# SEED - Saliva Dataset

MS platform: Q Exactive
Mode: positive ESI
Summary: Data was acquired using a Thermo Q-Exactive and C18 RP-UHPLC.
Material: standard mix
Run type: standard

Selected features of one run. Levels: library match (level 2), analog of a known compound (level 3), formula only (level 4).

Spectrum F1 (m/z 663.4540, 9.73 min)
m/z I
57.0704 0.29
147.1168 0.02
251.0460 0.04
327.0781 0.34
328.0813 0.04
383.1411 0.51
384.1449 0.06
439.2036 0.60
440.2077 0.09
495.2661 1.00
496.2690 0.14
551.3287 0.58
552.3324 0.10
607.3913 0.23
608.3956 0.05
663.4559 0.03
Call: Neutral formula C42H63O4P ([M+H]+); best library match Tris(2,4-di-tert-butylphenyl)phosphate, SMILES CC(C)(C)c1ccc(OP(=O)(Oc2ccc(C(C)(C)C)cc2C(C)(C)C)Oc2ccc(C(C)(C)C)cc2C(C)(C)C)c(C(C)(C)C)c1. (Organic acids and derivatives > Organic phosphoric acids and derivatives).
Peak assignments: 663.4559 C42H64O4P+ (precursor); 607.3913 C38H56O4P+ (C4H8 lost); 551.3287 C34H48O4P+; 495.2661 C30H40O4P+; 439.2036 C26H32O4P+; 383.1411 C22H24O4P+; 327.0781 C18H16O4P+

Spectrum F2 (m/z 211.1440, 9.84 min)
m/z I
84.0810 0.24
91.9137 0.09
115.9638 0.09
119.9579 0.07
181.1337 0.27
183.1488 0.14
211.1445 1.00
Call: The ion is C11H19N2O2+.
Peak assignments: 211.1445 C11H19N2O2+ (precursor); 183.1488 C10H19N2O+ (CO lost); 181.1337 C10H17N2O+ (CH2O lost); 84.0810 C5H10N+

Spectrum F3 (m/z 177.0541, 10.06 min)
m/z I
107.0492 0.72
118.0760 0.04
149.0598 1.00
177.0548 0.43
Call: Ion C10H9O3+, likely [M+H]+ of C10H8O3; structure open.
Peak assignments: 177.0548 C10H9O3+ (precursor); 149.0598 C9H9O2+ (CO lost); 107.0492 C7H7O+ (C3H2O2 lost)
Candidates for C10H8O3 [M+H]+, with the chance of each: 4H-chromen-7-yl formate, O=COc1ccc2c(c1)OC=CC2 (0.21); other (0.79)

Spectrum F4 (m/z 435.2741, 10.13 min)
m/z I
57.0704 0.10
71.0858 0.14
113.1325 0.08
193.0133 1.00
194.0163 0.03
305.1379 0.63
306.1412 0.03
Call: Ion C25H39O6+, likely [M+H]+ of C25H38O6; structure open. Class: Benzene and substituted derivatives.
Peak assignments: 305.1379 C17H21O5+; 193.0133 C9H5O5+; 113.1325 C8H17+; 71.0858 C5H11+; 57.0704 C4H9+
Candidates for C25H38O6 [M+H]+, with the chance of each: 2,5-bis(2-ethylhexoxycarbonyl)benzoic acid, CCCCC(CC)COC(=O)c1ccc(C(=O)OCC(CC)CCCC)c(C(=O)O)c1 (0.10); 2,4-Di-(2-ethylhexyl) trimellitate, CCCCC(CC)COC(=O)c1ccc(C(=O)O)c(C(=O)OCC(CC)CCCC)c1 (0.06); 3,4-bis(2-ethylhexoxycarbonyl)benzoic acid, CCCCC(CC)COC(=O)c1ccc(C(=O)O)cc1C(=O)OCC(CC)CCCC (0.06); 2,5-bis(octoxycarbonyl)benzoic acid, CCCCCCCCOC(=O)c1ccc(C(=O)OCCCCCCCC)c(C(=O)O)c1 (0.04); other (0.74)

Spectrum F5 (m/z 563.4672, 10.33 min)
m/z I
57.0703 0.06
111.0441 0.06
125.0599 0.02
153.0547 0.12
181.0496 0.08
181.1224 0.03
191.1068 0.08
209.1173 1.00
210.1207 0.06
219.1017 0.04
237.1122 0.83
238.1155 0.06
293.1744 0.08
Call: The ion is C35H63O5+.
Peak assignments: 293.1744 C17H25O4+; 237.1122 C13H17O4+; 219.1017 C13H15O3+; 209.1173 C12H17O3+; 191.1068 C12H15O2+; 181.0496 C9H9O4+; 153.0547 C8H9O3+; 111.0441 C6H7O2+; 57.0703 C4H9+

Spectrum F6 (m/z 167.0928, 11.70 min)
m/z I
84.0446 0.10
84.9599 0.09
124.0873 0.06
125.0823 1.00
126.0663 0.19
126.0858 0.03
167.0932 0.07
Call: The ion is C7H11N4O+.
Peak assignments: 167.0932 C7H11N4O+ (precursor); 126.0663 C5H8N3O+ (C2H3N lost); 125.0823 C5H9N4+ (C2H2O lost); 124.0873 C6H10N3+ (HNCO lost); 84.0446 C4H6NO+ (C3H5N3 lost)

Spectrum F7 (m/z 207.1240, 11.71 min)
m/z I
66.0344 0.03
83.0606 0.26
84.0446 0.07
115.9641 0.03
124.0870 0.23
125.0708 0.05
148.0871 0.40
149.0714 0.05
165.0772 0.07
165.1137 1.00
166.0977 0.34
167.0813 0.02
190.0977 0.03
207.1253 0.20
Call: The ion is C10H15N4O+.
Peak assignments: 207.1253 C10H15N4O+ (precursor); 166.0977 C8H12N3O+ (C2H3N lost); 165.1137 C8H13N4+ (C2H2O lost); 165.0772 C7H9N4O+ (C3H6 lost); 149.0714 C8H9N2O+ (C2H6N2 lost); 148.0871 C8H10N3+ (C2H5NO lost); 125.0708 C6H9N2O+ (C4H6N2 lost); 124.0870 C6H10N3+ (C4H5NO lost); 84.0446 C4H6NO+; 83.0606 C4H7N2+

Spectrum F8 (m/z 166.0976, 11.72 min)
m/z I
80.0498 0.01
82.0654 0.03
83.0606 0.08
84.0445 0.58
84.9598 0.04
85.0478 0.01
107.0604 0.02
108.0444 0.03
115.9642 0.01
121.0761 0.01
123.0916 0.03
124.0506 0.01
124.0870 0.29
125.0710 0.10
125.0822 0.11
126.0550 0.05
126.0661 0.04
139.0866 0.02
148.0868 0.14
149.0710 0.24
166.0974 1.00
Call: The ion is C8H12N3O+.
Peak assignments: 166.0974 C8H12N3O+ (precursor); 149.0710 C8H9N2O+ (NH3 lost); 148.0868 C8H10N3+ (H2O lost); 126.0661 C5H8N3O+ (C3H4 lost); 125.0710 C6H9N2O+ (C2H3N lost); 124.0870 C6H10N3+ (C2H2O lost); 123.0916 C7H11N2+ (HNCO lost); 108.0444 C6H6NO+ (C2H6N2 lost); 84.0445 C4H6NO+ (C4H6N2 lost); 83.0606 C4H7N2+ (C4H5NO lost); 82.0654 C5H8N+ (C3H4N2O lost)

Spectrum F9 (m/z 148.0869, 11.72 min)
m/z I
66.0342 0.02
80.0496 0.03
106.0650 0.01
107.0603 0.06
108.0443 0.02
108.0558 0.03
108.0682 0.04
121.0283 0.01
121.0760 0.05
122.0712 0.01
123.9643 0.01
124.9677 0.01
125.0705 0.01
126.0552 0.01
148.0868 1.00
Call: The ion is C8H10N3+. Possibly formed in the source.
Peak assignments: 148.0868 C8H10N3+ (precursor); 122.0712 C6H8N3+ (C2H2 lost); 121.0760 C7H9N2+ (HCN lost); 108.0682 C6H8N2+•; 108.0558 C5H6N3+ (C3H4 lost); 107.0603 C6H7N2+ (C2H3N lost); 106.0650 C7H8N+ (CH2N2 lost); 80.0496 C5H6N+ (C3H4N2 lost); 66.0342 C4H4N+ (C4H6N2 lost)

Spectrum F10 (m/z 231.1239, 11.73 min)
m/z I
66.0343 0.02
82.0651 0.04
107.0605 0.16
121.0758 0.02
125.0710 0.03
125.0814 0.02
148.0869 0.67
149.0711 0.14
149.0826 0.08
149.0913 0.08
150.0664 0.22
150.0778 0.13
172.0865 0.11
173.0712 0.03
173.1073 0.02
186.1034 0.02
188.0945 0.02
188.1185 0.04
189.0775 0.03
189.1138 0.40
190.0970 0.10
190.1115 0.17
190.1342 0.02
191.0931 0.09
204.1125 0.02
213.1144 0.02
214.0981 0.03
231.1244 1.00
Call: Ion C12H15N4O+, likely [M+H]+ of C12H14N4O; structure open.
Peak assignments: 231.1244 C12H15N4O+ (precursor); 214.0981 C12H12N3O+ (NH3 lost); 191.0931 C9H11N4O+ (C3H4 lost); 190.0970 C10H12N3O+ (C2H3N lost); 189.1138 C10H13N4+ (C2H2O lost); 189.0775 C9H9N4O+ (C3H6 lost); 188.1185 C11H14N3+ (HNCO lost); 173.0712 C10H9N2O+ (C2H6N2 lost); 172.0865 C10H10N3+ (C2H5NO lost); 150.0664 C7H8N3O+ (C5H7N lost); 149.0826 C7H9N4+ (C5H6O lost); 149.0711 C8H9N2O+ (C4H6N2 lost); 148.0869 C8H10N3+ (C4H5NO lost); 125.0710 C6H9N2O+; 107.0605 C6H7N2+; 82.0651 C5H8N+

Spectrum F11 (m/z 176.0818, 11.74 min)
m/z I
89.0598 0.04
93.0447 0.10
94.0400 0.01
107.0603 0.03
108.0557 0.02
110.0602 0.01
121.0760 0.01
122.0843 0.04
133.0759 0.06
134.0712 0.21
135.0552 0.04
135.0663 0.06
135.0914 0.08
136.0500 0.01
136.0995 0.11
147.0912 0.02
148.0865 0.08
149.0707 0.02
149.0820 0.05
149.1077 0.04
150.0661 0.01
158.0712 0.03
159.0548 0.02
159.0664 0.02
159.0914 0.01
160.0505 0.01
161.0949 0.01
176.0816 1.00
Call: The ion is C9H10N3O+.
Peak assignments: 176.0816 C9H10N3O+ (precursor); 160.0505 C8H6N3O+ (CH4 lost); 159.0548 C9H7N2O+ (NH3 lost); 158.0712 C9H8N3+ (H2O lost); 150.0661 C7H8N3O+ (C2H2 lost); 149.0707 C8H9N2O+ (HCN lost); 148.0865 C8H10N3+ (CO lost); 136.0500 C6H6N3O+ (C3H4 lost); 135.0552 C7H7N2O+ (C2H3N lost); 134.0712 C7H8N3+ (C2H2O lost); 133.0759 C8H9N2+ (HNCO lost); 122.0843 C7H10N2+•; 121.0760 C7H9N2+ (C2HNO lost); 110.0602 C6H8NO+ (C3H2N2 lost); 108.0557 C5H6N3+ (C4H4O lost); 107.0603 C6H7N2+ (C3H3NO lost); 94.0400 C4H4N3+ (C5H6O lost); 93.0447 C5H5N2+ (C4H5NO lost)

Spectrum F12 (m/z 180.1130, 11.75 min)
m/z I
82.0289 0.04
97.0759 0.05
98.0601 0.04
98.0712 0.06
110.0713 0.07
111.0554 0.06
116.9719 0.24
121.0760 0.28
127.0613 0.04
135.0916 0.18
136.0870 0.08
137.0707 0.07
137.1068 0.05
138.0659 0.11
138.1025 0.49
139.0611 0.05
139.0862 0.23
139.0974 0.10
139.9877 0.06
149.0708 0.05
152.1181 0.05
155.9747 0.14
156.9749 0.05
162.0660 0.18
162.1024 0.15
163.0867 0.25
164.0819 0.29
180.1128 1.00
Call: The ion is C9H14N3O+.
Peak assignments: 180.1128 C9H14N3O+ (precursor); 164.0819 C8H10N3O+ (CH4 lost); 163.0867 C9H11N2O+ (NH3 lost); 162.1024 C9H12N3+ (H2O lost); 152.1181 C8H14N3+ (CO lost); 149.0708 C8H9N2O+ (CH5N lost); 139.0862 C7H11N2O+ (C2H3N lost); 138.1025 C7H12N3+ (C2H2O lost); 138.0659 C6H8N3O+ (C3H6 lost); 137.1068 C8H13N2+ (HNCO lost); 137.0707 C7H9N2O+ (C2H5N lost); 136.0870 C7H10N3+ (C2H4O lost); 135.0916 C8H11N2+ (CH3NO lost); 121.0760 C7H9N2+ (C2H5NO lost); 111.0554 C5H7N2O+ (C4H7N lost); 110.0713 C5H8N3+ (C4H6O lost); 98.0712 C4H8N3+ (C5H6O lost); 98.0601 C5H8NO+ (C4H6N2 lost); 97.0759 C5H9N2+ (C4H5NO lost); 82.0289 C4H4NO+ (C5H10N2 lost)

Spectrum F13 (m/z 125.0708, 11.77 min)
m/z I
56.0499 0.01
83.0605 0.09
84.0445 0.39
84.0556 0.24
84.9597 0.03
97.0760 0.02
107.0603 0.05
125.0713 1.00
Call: The ion is C6H9N2O+. Class: Diazines.
Peak assignments: 125.0713 C6H9N2O+ (precursor); 107.0603 C6H7N2+ (H2O lost); 97.0760 C5H9N2+ (CO lost); 84.0445 C4H6NO+ (C2H3N lost); 83.0605 C4H7N2+ (C2H2O lost)

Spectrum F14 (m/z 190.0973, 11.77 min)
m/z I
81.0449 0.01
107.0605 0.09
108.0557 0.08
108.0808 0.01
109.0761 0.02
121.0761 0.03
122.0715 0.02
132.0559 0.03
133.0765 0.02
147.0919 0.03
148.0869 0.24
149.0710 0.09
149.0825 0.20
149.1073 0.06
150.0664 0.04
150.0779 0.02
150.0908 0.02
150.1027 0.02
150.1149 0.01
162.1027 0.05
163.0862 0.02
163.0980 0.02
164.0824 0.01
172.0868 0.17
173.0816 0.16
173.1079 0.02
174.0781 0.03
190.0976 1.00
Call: The ion is C10H12N3O+.
Peak assignments: 190.0976 C10H12N3O+ (precursor); 174.0781 C10H10N2O+•; 172.0868 C10H10N3+ (H2O lost); 164.0824 C8H10N3O+ (C2H2 lost); 163.0862 C9H11N2O+ (HCN lost); 162.1027 C9H12N3+ (CO lost); 150.0908 C9H12NO+ (CN2 lost); 150.0664 C7H8N3O+ (C3H4 lost); 149.0710 C8H9N2O+ (C2H3N lost); 148.0869 C8H10N3+ (C2H2O lost); 147.0919 C9H11N2+ (HNCO lost); 133.0765 C8H9N2+ (C2H3NO lost); 132.0559 C7H6N3+ (C3H6O lost); 122.0715 C6H8N3+ (C4H4O lost); 121.0761 C7H9N2+ (C3H3NO lost); 109.0761 C6H9N2+ (C4H3NO lost); 108.0808 C7H10N+ (C3H2N2O lost); 108.0557 C5H6N3+ (C5H6O lost); 107.0605 C6H7N2+ (C4H5NO lost)

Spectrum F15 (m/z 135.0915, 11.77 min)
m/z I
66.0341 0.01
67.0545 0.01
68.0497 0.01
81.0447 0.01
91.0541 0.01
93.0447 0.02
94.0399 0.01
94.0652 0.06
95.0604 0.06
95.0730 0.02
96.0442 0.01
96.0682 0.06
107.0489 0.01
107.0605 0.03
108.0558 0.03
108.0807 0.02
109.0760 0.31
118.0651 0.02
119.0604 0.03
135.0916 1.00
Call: The ion is C8H11N2+.
Peak assignments: 135.0916 C8H11N2+ (precursor); 119.0604 C7H7N2+ (CH4 lost); 118.0651 C8H8N+ (NH3 lost); 109.0760 C6H9N2+ (C2H2 lost); 108.0807 C7H10N+ (HCN lost); 107.0605 C6H7N2+ (C2H4 lost); 95.0604 C5H7N2+ (C3H4 lost); 94.0652 C6H8N+ (C2H3N lost); 93.0447 C5H5N2+ (C3H6 lost); 67.0545 C5H7+ (C3H4N2 lost)

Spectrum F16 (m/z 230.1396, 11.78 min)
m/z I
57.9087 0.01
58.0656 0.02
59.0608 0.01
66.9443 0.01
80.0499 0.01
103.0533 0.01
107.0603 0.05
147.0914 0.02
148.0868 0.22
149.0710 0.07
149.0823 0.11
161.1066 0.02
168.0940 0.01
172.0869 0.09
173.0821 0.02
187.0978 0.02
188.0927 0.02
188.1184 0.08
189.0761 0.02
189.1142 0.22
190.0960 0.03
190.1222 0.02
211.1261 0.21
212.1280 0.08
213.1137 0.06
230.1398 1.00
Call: The ion is C12H16N5+.
Peak assignments: 230.1398 C12H16N5+ (precursor); 213.1137 C12H13N4+ (NH3 lost); 190.1222 C10H14N4+•; 189.1142 C10H13N4+ (C2H3N lost); 188.1184 C11H14N3+ (CH2N2 lost); 188.0927 C9H10N5+ (C3H6 lost); 187.0978 C10H11N4+ (C2H5N lost); 173.0821 C9H9N4+ (C3H7N lost); 172.0869 C10H10N3+ (C2H6N2 lost); 161.1066 C10H13N2+ (C2H3N3 lost); 149.0823 C7H9N4+ (C5H7N lost); 148.0868 C8H10N3+ (C4H6N2 lost); 147.0914 C9H11N2+ (C3H5N3 lost); 107.0603 C6H7N2+; 103.0533 C8H7+; 80.0499 C5H6N+; 59.0608 C2H7N2+; 58.0656 C3H8N+

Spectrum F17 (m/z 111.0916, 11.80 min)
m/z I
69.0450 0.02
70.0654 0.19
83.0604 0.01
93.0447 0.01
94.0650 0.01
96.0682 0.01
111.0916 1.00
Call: The ion is C6H11N2+.
Peak assignments: 111.0916 C6H11N2+ (precursor); 83.0604 C4H7N2+ (C2H4 lost); 70.0654 C4H8N+ (C2H3N lost); 69.0450 C3H5N2+ (C3H6 lost)

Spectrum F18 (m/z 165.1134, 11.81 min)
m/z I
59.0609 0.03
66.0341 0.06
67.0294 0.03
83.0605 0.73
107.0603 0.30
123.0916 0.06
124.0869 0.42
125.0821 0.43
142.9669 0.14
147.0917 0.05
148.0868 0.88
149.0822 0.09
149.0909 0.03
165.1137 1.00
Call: The ion is C8H13N4+.
Peak assignments: 165.1137 C8H13N4+ (precursor); 149.0822 C7H9N4+ (CH4 lost); 148.0868 C8H10N3+ (NH3 lost); 125.0821 C5H9N4+ (C3H4 lost); 124.0869 C6H10N3+ (C2H3N lost); 123.0916 C7H11N2+ (CH2N2 lost); 107.0603 C6H7N2+ (C2H6N2 lost); 83.0605 C4H7N2+ (C4H6N2 lost); 66.0341 C4H4N+ (C4H9N3 lost)

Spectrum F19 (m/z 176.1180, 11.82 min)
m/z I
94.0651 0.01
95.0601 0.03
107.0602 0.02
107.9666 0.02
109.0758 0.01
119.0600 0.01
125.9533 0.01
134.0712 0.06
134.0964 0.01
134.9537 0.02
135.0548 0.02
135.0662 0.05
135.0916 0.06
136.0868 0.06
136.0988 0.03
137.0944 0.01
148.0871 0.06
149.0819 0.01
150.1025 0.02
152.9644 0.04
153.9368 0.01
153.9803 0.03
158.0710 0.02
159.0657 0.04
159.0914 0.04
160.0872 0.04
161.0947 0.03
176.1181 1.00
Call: The ion is C10H14N3+.
Peak assignments: 176.1181 C10H14N3+ (precursor); 161.0947 C9H11N3+•; 160.0872 C9H10N3+ (CH4 lost); 159.0914 C10H11N2+ (NH3 lost); 150.1025 C8H12N3+ (C2H2 lost); 148.0871 C8H10N3+ (C2H4 lost); 137.0944 C7H11N3+•; 136.0988 C8H12N2+•; 136.0868 C7H10N3+ (C3H4 lost); 135.0916 C8H11N2+ (C2H3N lost); 134.0964 C9H12N+ (CH2N2 lost); 134.0712 C7H8N3+ (C3H6 lost); 119.0600 C7H7N2+ (C3H7N lost); 109.0758 C6H9N2+ (C4H5N lost); 107.0602 C6H7N2+ (C4H7N lost); 95.0601 C5H7N2+ (C5H7N lost); 94.0651 C6H8N+ (C4H6N2 lost)

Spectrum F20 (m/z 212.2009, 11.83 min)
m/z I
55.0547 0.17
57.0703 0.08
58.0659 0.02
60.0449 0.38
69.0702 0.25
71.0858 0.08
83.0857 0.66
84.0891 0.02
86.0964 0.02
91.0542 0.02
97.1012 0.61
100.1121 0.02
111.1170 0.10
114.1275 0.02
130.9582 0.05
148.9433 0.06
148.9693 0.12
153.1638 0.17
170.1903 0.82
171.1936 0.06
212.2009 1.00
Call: The ion is C13H26NO+.
Peak assignments: 212.2009 C13H26NO+ (precursor); 170.1903 C11H24N+ (C2H2O lost); 153.1638 C11H21+ (C2H5NO lost); 111.1170 C8H15+; 97.1012 C7H13+; 83.0857 C6H11+; 71.0858 C5H11+; 69.0702 C5H9+; 60.0449 C2H6NO+; 57.0703 C4H9+; 55.0547 C4H7+

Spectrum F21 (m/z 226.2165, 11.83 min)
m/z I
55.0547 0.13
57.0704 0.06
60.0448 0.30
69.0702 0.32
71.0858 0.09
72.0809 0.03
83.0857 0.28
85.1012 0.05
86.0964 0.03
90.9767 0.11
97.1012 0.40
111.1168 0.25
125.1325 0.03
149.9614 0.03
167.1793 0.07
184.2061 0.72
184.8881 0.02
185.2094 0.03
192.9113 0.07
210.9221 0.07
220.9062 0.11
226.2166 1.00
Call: The ion is C14H28NO+.
Peak assignments: 226.2166 C14H28NO+ (precursor); 184.2061 C12H26N+ (C2H2O lost); 167.1793 C12H23+ (C2H5NO lost); 111.1168 C8H15+; 97.1012 C7H13+; 85.1012 C6H13+; 83.0857 C6H11+; 71.0858 C5H11+; 69.0702 C5H9+; 60.0448 C2H6NO+; 57.0704 C4H9+; 55.0547 C4H7+

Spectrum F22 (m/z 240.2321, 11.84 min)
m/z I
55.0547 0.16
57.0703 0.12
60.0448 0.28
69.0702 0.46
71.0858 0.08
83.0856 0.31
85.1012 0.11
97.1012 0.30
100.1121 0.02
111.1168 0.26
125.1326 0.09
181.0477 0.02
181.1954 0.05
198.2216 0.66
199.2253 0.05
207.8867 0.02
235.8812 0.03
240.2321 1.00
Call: The ion is C15H30NO+.
Peak assignments: 240.2321 C15H30NO+ (precursor); 198.2216 C13H28N+ (C2H2O lost); 181.1954 C13H25+ (C2H5NO lost); 125.1326 C9H17+; 111.1168 C8H15+; 97.1012 C7H13+; 85.1012 C6H13+; 83.0856 C6H11+; 71.0858 C5H11+; 69.0702 C5H9+; 60.0448 C2H6NO+; 57.0703 C4H9+; 55.0547 C4H7+

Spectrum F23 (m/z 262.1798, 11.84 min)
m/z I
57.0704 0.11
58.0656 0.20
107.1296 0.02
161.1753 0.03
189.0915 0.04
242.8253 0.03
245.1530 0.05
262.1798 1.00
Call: The ion is C16H24NO2+.
Peak assignments: 262.1798 C16H24NO2+ (precursor); 245.1530 C16H21O2+ (NH3 lost); 189.0915 C12H13O2+ (C4H11N lost); 58.0656 C3H8N+; 57.0704 C4H9+

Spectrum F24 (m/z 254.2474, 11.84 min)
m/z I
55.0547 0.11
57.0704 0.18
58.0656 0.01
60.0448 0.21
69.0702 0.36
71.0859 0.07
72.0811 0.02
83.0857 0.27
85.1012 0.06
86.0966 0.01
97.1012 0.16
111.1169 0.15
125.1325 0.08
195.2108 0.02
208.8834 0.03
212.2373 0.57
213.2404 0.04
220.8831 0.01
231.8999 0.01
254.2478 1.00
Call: Ion C16H32NO+, likely [M+H]+ of C16H31NO; structure open.
Peak assignments: 254.2478 C16H32NO+ (precursor); 212.2373 C14H30N+ (C2H2O lost); 125.1325 C9H17+; 111.1169 C8H15+; 97.1012 C7H13+; 85.1012 C6H13+; 83.0857 C6H11+; 71.0859 C5H11+; 69.0702 C5H9+; 60.0448 C2H6NO+; 57.0704 C4H9+; 55.0547 C4H7+
